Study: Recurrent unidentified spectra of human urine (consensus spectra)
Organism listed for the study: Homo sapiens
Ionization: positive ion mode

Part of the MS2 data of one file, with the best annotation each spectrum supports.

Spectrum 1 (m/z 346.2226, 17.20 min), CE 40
HIGH [over 33%]: [85.029 [C4H5O2+]]
MID [8 to 33%]: [86.032, 140.115, 139.112 [C9H15O+], 121.101 [C9H13+], 122.104]
LOW [up to 8%]: [60.081 [C3H10N+], 81.070 [C6H9+], 203.128 [C10H19O4+], 204.131]
Interpretation: [M+H]+ of CAR 10:1;O2, C17H31NO6 (rule-based lipid annotation).

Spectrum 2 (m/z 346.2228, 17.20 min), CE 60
HIGH [over 33%]: [85.029 [C4H5O2+]]
MID [8 to 33%]: [86.032, 56.965, 178.225, 91.054 [C7H7+], 95.086 [C7H11+]]
LOW [up to 8%]: [198.025, 109.101 [C8H13+], 60.081 [C3H10N+], 69.070 [C5H9+]]
Interpretation: Fragments are those of a acylcarnitine. Mass fits CAR 10:1;O2, C17H31NO6, as [M+H]+.

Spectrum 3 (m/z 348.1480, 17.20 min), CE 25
HIGH [over 33%]: [191.107 [C12H15O2+], 288.127 [C13H22NO4S+ loss of C2H4O2], 223.079 [C12H15O2S+], 209.117 [C12H17O3+]]
MID [8 to 33%]: [88.040 [C3H6NO2+], 302.142 [C14H24NO4S+ loss of CH2O2], 181.068 [C10H13OS+], 242.122 [C12H20NO2S+], 173.096 [C12H13O+], 205.068 [C12H13OS+]]
Interpretation: Ion C15H26NO6S+, likely [M+H]+ of C15H25NO6S; structure open.

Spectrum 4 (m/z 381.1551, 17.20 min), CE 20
HIGH [over 33%]: [177.128 [C12H17O+], 159.117 [C12H15+]]
MID [8 to 33%]: [363.145 [C19H23O7+ loss of H2O], 271.133 [C17H19O3+], 141.018 [C6H5O4+], 381.156 [C19H25O8+ (precursor)]]
LOW [up to 8%]: [205.122 [C13H17O2+], 299.130, 191.107 [C12H15O2+], 199.112 [C14H15O+]]
Interpretation: The ion is C19H25O8+.

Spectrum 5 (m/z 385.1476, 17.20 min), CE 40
HIGH [over 33%]: [209.115 [C10H18NaO3+], 245.070]
MID [8 to 33%]: [227.060, 109.065 [C7H9O+], 227.113 [C8H19O7+], 133.101 [C10H13+]]
LOW [up to 8%]: [263.080, 135.081 [C9H11O+], 191.143 [C13H19O+], 109.101 [C8H13+]]
Interpretation: Ion C16H26NaO9+, likely [M+Na]+ of C16H26O9; structure open.

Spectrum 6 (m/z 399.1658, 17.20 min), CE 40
HIGH [over 33%]: [159.117 [C12H15+]]
MID [8 to 33%]: [246.008, 141.019 [C6H5O4+]]
LOW [up to 8%]: [203.071 [C12H11O3+], 119.086 [C9H11+], 211.004, 209.012, 171.117 [C13H15+], 85.029, 133.077]
Interpretation: Ion C19H27O9+, likely [M+H]+ of C19H26O9; structure open.

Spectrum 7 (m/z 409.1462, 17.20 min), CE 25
HIGH [over 33%]: [233.115 [C12H18NaO3+]]
MID [8 to 33%]: [409.148 [C18H26NaO9+ (precursor)]]
LOW [up to 8%]: [233.151 [C13H22NaO2+], 233.079 [C11H14NaO4+], 199.021, 250.939, 151.112, 133.101, 141.018, 242.079]
Interpretation: Ion C18H26NaO9+, likely [M+Na]+ of C18H26O9; structure open.

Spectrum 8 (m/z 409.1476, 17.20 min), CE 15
HIGH [over 33%]: [233.115 [C12H18NaO3+], 409.147 [C18H26NaO9+ (precursor)]]
LOW [up to 8%]: [233.151 [C13H22NaO2+], 151.112, 137.059, 398.899, 381.663, 285.993, 242.918, 222.861]
Interpretation: Ion C18H26NaO9+, likely [M+Na]+ of C18H26O9; structure open.

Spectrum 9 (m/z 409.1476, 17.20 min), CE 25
HIGH [over 33%]: [233.115 [C12H18NaO3+]]
LOW [up to 8%]: [233.151 [C13H22NaO2+], 409.148 [C18H26NaO9+ (precursor)], 233.080 [C11H14NaO4+], 199.021 [C6H8NaO6+], 141.018, 261.055, 277.120, 215.235]
Interpretation: Ion C18H26NaO9+, likely [M+Na]+ of C18H26O9; structure open.

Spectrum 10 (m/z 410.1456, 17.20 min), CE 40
HIGH [over 33%]: [171.081 [C12H11O+]]
MID [8 to 33%]: [211.076 [C14H11O2+], 213.091 [C14H13O2+], 265.086 [C17H13O3+], 183.081 [C13H11O+], 239.070]
LOW [up to 8%]: [237.092 [C16H13O2+], 178.226, 99.008 [C4H3O3+], 232.929]
Interpretation: Ion C19H24NO9+, likely [M+NH4]+ of C19H20O9; structure open.

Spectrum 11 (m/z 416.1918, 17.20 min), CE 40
HIGH [over 33%]: [159.117 [C12H15+]]
LOW [up to 8%]: [119.086 [C9H11+], 141.018 [C6H5O4+], 199.112 [C14H15O+], 259.086, 271.133, 191.107, 171.117, 201.128, 372.380]
Interpretation: Ion C19H30NO9+, likely [M+NH4]+ of C19H26O9; structure open.

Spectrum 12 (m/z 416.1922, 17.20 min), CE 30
HIGH [over 33%]: [159.117 [C12H15+]]
MID [8 to 33%]: [363.144 [C19H23O7+ loss of 2 H2O + NH3], 199.112 [C14H15O+], 281.117 [C18H17O3+], 299.128 [C18H19O4+]]
LOW [up to 8%]: [227.107 [C15H15O2+], 201.128 [C14H17O+], 271.133 [C17H19O3+], 253.123 [C17H17O2+], 205.123]
Interpretation: Ion C19H30NO9+, likely [M+NH4]+ of C19H26O9; structure open.

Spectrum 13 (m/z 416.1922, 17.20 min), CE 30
HIGH [over 33%]: [159.117 [C12H15+]]
MID [8 to 33%]: [363.145 [C19H23O7+ loss of 2 H2O + NH3], 281.118 [C18H17O3+], 299.129 [C18H19O4+], 199.112 [C14H15O+]]
LOW [up to 8%]: [205.122 [C13H17O2+], 271.133 [C17H19O3+], 259.086, 227.107 [C15H15O2+], 253.123 [C17H17O2+]]
Interpretation: Ion C19H30NO9+, likely [M+NH4]+ of C19H26O9; structure open.

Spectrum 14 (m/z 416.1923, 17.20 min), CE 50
HIGH [over 33%]: [159.117 [C12H15+]]
MID [8 to 33%]: [119.085 [C9H11+], 117.070 [C9H9+]]
LOW [up to 8%]: [85.028 [C4H5O2+], 171.117 [C13H15+], 141.018 [C6H5O4+], 328.900, 169.861, 89.055, 91.054]
Interpretation: Ion C19H30NO9+, likely [M+NH4]+ of C19H26O9; structure open.

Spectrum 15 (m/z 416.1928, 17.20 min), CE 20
HIGH [over 33%]: [363.144 [C19H23O7+ loss of 2 H2O + NH3], 159.117 [C12H15+]]
MID [8 to 33%]: [381.155 [C19H25O8+ loss of H2O + NH3], 133.086 [C6H13O3+], 89.060 [C4H9O2+], 177.128 [C12H17O+], 178.226]
LOW [up to 8%]: [299.128 [C18H19O4+], 134.089, 345.134 [C19H21O6+ loss of H9NO3]]
Interpretation: Ion C19H30NO9+, likely [M+NH4]+ of C19H26O9; structure open.

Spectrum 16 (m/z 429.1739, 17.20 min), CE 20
HIGH [over 33%]: [253.141 [C12H22NaO4+], 429.174 [C18H30NaO10+ (precursor)]]
LOW [up to 8%]: [359.029, 235.169, 253.098, 253.180, 253.196, 236.129]
Interpretation: Ion C18H30NaO10+, likely [M+Na]+ of C18H30O10; structure open.

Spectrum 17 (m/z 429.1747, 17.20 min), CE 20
HIGH [over 33%]: [253.142 [C12H22NaO4+], 429.175 [C18H30NaO10+ (precursor)]]
LOW [up to 8%]: [253.098, 253.180 [C15H25O3+], 235.170 [C15H23O2+], 235.133 [C14H19O3+], 177.128 [C12H17O+], 411.164, 359.028, 411.115]
Interpretation: Ion C18H30NaO10+, likely [M+Na]+ of C18H30O10; structure open.

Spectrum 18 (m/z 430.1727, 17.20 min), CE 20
HIGH [over 33%]: [219.102 [C13H15O3+]]
MID [8 to 33%]: [377.124 [C19H21O8+ loss of 2 H2O + NH3], 191.107 [C12H15O2+], 141.018 [C6H5O4+], 173.096 [C12H13O+]]
LOW [up to 8%]: [430.176 [C19H28NO10+ (precursor)], 159.029 [C6H7O5+], 360.030, 237.113 [C13H17O4+], 254.141]
Interpretation: Ion C19H28NO10+, likely [M+NH4]+ of C19H24O10; structure open.

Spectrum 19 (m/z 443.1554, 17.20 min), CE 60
HIGH [over 33%]: [165.055 [C9H9O3+]]
MID [8 to 33%]: [121.065 [C8H9O+], 153.055 [C8H9O3+], 95.013 [C5H3O2+], 85.028 [C4H5O2+], 55.054 [C4H7+], 147.044 [C9H7O2+], 178.228, 207.102 [C12H15O3+], 141.018 [C6H5O4+]]
Interpretation: Ion C20H27O11+, likely [M+H]+ of C20H26O11; structure open.

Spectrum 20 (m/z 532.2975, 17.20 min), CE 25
HIGH [over 33%]: [103.039 [C4H7O3+]]
MID [8 to 33%]: [133.086 [C6H13O3+], 89.060 [C4H9O2+], 147.066 [C6H11O4+], 87.044 [C4H7O2+], 178.227, 131.070 [C6H11O3+], 207.123 [C9H19O5+], 439.254 [C20H39O10+ loss of C2H7NO3]]
LOW [up to 8%]: [235.118 [C10H19O6+]]
Interpretation: Ion C22H46NO13+, likely [M+NH4]+ of C22H42O13; structure open. Class: Carboxylic acids and derivatives.
Ranked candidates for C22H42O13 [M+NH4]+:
- COC(=O)CCOCCOCCOCCOCCOCCOCCOCCOCCOCC(=O)O 0.21
- O=CCOCCOCCOCCOCCOCCOCCOCCOCCOCCOCC(=O)O 0.18
- COC(=O)COCCOCCOCCOCCOCCOCCOCCOCCOCC(=O)OC 0.06
- CC(=O)OCCOCCOCCOCCOCCOCCOCCOCCOCCOCC(=O)O 0.06
- not listed 0.49

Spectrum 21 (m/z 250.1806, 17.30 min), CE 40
HIGH [over 33%]: [58.065 [C3H8N+]]
MID [8 to 33%]: [171.033, 56.965, 189.044, 227.059, 183.033, 209.049, 245.049]
LOW [up to 8%]: [226.928, 84.960]
Interpretation: The ion is C15H24NO2+.
Ranked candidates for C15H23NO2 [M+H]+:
- N,O-Desmethyltramadol, CN(C)CC1CCCCC1(O)c1cccc(O)c1 0.15
- not listed 0.85

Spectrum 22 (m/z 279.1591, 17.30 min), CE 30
HIGH [over 33%]: [149.023 [C8H5O3+]]
MID [8 to 33%]: [200.918, 233.070, 163.028, 247.123, 243.138 [C16H19O2+ loss of 2 H2O], 165.055 [C9H9O3+], 57.070 [C4H9+], 244.133, 119.086 [C9H11+]]
Interpretation: The ion is C16H23O4+. Class: Benzene and substituted derivatives.
Ranked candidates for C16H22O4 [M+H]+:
- Dibutyl phthalate, CCCCOC(=O)c1ccccc1C(=O)OCCCC 0.24
- Diisobutyl phthalate, CC(C)COC(=O)c1ccccc1C(=O)OCC(C)C 0.06
- Octyl hydrogen phthalate, CCCCCCCCOC(=O)c1ccccc1C(=O)O 0.05
- 2-Methyl butyl propyl phthalate, CCCOC(=O)c1ccccc1C(=O)OCC(C)CC 0.04
- not listed 0.61

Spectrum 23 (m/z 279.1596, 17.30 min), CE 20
HIGH [over 33%]: [149.023 [C8H5O3+], 233.070]
MID [8 to 33%]: [256.909, 279.158 [C16H23O4+ (precursor)], 228.913, 261.149 [C16H21O3+ loss of H2O], 243.138 [C16H19O2+ loss of 2 H2O]]
LOW [up to 8%]: [251.080, 219.138 [C14H19O2+ loss of C2H4O2], 200.918]
Interpretation: The ion is C16H23O4+. Class: Benzene and substituted derivatives.
Ranked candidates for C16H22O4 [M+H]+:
- Dibutyl phthalate, CCCCOC(=O)c1ccccc1C(=O)OCCCC 0.26
- Diisobutyl phthalate, CC(C)COC(=O)c1ccccc1C(=O)OCC(C)C 0.10
- Octyl hydrogen phthalate, CCCCCCCCOC(=O)c1ccccc1C(=O)O 0.07
- not listed 0.57

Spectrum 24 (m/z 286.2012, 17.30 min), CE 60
HIGH [over 33%]: [85.029 [C4H5O2+]]
MID [8 to 33%]: [56.965, 84.960, 55.054 [C4H7+]]
LOW [up to 8%]: [188.896, 51.940, 91.054 [C7H7+], 57.034, 206.906, 105.070]
Interpretation: The ion is C15H28NO4+. Class: Fatty Acyls.

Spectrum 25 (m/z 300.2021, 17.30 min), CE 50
HIGH [over 33%]: [89.060 [C4H9O2+]]
MID [8 to 33%]: [56.965, 199.075, 84.960, 194.974, 141.982, 198.016]
LOW [up to 8%]: [102.970, 81.070 [C6H9+], 115.054 [C9H7+]]
Interpretation: [M+NH4]+ of C12H26O7: Hexaethylene glycol, OCCOCCOCCOCCOCCOCCO, or an isomer much like it. Class: Organooxygen compounds.
Ranked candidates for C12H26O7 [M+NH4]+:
- Hexaethylene glycol, OCCOCCOCCOCCOCCOCCO 0.44
- not listed 0.56

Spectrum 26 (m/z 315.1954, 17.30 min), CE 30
HIGH [over 33%]: [187.112 [C13H15O+]]
MID [8 to 33%]: [315.195 [C20H27O3+ (precursor)], 269.190 [C19H25O+ loss of CH2O2], 199.112 [C14H15O+]]
LOW [up to 8%]: [251.899, 227.143 [C16H19O+ loss of C4H8O2], 223.904, 138.102, 213.128 [C15H17O+], 232.928]
Interpretation: Ion C20H27O3+, likely [M+H]+ of C20H26O3; structure open.
Ranked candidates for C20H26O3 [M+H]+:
- CC(C)c1ccc2c(c1)C(=O)CC1C(C)(C(=O)O)CCCC21C 0.34
- CC(C)c1ccc2c(c1)C(=O)CC1C(C)(OC=O)CCCC21C 0.04
- not listed 0.62

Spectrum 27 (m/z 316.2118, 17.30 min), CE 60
HIGH [over 33%]: [85.029 [C4H5O2+], 84.960, 81.070 [C6H9+], 95.086 [C7H11+]]
MID [8 to 33%]: [56.965, 102.970, 67.054 [C5H7+], 60.081 [C3H10N+], 185.925, 176.938]
Interpretation: CAR 9:1;O, C16H29NO5, [M+H]+; acylcarnitine by its class-specific fragments. Only the carbons, unsaturation and extra oxygens of the chain are known.

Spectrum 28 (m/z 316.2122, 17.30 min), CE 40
HIGH [over 33%]: [85.029 [C4H5O2+], 155.107 [C9H15O2+], 95.086 [C7H11+], 188.115]
MID [8 to 33%]: [81.070 [C6H9+], 109.102 [C8H13+], 60.081 [C3H10N+], 84.960, 187.112 [C13H15O+], 137.096 [C9H13O+]]
Interpretation: CAR 9:1;O, C16H29NO5, [M+H]+; acylcarnitine by its class-specific fragments.

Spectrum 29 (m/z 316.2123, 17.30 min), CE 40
HIGH [over 33%]: [85.029 [C4H5O2+], 155.107 [C9H15O2+], 95.086 [C7H11+]]
MID [8 to 33%]: [84.960, 195.909, 109.101 [C8H13+], 213.920, 188.115, 137.096 [C9H13O+], 81.070 [C6H9+]]
Interpretation: Level 3: CAR 9:1;O | C16H29NO5 | [M+H]+.

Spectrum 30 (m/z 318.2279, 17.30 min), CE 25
HIGH [over 33%]: [85.029 [C4H5O2+], 318.229 [C16H32NO5+ (precursor)], 145.050 [C6H9O4+], 295.090]
MID [8 to 33%]: [210.989, 212.985, 60.081 [C3H10N+], 235.041, 272.210, 300.124]
Interpretation: acylcarnitine; CAR 9:0;O; C16H31NO5; [M+H]+.
